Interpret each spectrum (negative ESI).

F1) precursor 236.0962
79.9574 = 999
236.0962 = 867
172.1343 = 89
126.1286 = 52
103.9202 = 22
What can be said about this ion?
C9H18NO4S-; most likely C9H19NO4S as [M-H]-. No structure assigned. RT = 80 s Collision energy 57.
Assigned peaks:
  236.0962 precursor
  172.1343 C9H18NO2- loss of O2S
  126.1286 C8H16N- loss of CH2O4S
Chance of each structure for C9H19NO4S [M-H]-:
  (dibutylamino)-oxomethanesulfonic acid, CCCCN(CCCC)C(=O)S(=O)(=O)O, p=0.34
  something else, p=0.66

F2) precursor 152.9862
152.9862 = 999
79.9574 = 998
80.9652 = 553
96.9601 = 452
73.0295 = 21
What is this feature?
C3H5O5S-; most likely C3H6O5S as [M-H]-. No structure assigned. RT = 81 s Collision energy 57.
Assigned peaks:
  152.9862 precursor
  96.9601 HO4S- loss of C3H4O
  80.9652 HO3S- loss of C3H4O2
Chance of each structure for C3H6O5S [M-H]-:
  2-oxopropyl hydrogen sulfate, CC(=O)COS(=O)(=O)O, p=0.15
  2-hydroxy-1-oxopropane-1-sulfonic acid, CC(O)C(=O)S(=O)(=O)O, p=0.14
  ethoxy(oxo)methanesulfonic acid, CCOC(=O)S(=O)(=O)O, p=0.05
  oxiran-2-ylmethyl hydrogen sulfate, O=S(=O)(O)OCC1CO1, p=0.04
  something else, p=0.62

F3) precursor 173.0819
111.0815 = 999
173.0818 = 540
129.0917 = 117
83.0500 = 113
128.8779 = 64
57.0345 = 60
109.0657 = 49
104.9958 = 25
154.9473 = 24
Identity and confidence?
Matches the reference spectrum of Suberic acid. Formula C8H14O4, ion [M-H]-, structure O=C(O)CCCCCCC(=O)O. Shorthand FA 8:1;O2. Isomers are not excluded. Class: Fatty Acyls. RT = 82 s Collision energy 57.
Assigned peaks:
  173.0818 precursor
  129.0917 C7H13O2- loss of CO2
  111.0815 C7H11O- loss of CH2O3
  109.0657 C7H9O- loss of CH2O2 + H2O
  83.0500 C5H7O- loss of C3H6O3
  57.0345 C3H5O- loss of C5H8O3

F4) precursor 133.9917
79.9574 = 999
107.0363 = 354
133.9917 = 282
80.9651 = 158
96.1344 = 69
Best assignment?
C3H4NO3S-; most likely C3H5NO3S as [M-H]-. No structure assigned. RT = 80 s Collision energy 57.
Assigned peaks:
  133.9917 precursor
  80.9651 HO3S- loss of C3H3N

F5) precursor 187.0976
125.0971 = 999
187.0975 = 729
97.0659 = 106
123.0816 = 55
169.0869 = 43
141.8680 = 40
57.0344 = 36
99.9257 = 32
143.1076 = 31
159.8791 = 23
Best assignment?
C9H15O4-; most likely C9H16O4 as [M-H]-. No structure assigned. RT = 82 s Collision energy 57.
Assigned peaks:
  187.0975 precursor
  169.0869 C9H13O3- loss of H2O
  125.0971 C8H13O- loss of CH2O3
  123.0816 C8H11O- loss of CH2O2 + H2O
  97.0659 C6H9O- loss of C3H6O3
Chance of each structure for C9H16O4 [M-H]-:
  Azelaic acid, O=C(O)CCCCCCCC(=O)O, p=0.30
  something else, p=0.70

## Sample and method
Acquired on: Thermo Q Exactive HF hybrid Orbitrap
Study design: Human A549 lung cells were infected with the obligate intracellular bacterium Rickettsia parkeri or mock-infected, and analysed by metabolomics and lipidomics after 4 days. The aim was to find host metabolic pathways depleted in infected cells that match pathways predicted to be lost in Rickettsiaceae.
Run type: blank
Project: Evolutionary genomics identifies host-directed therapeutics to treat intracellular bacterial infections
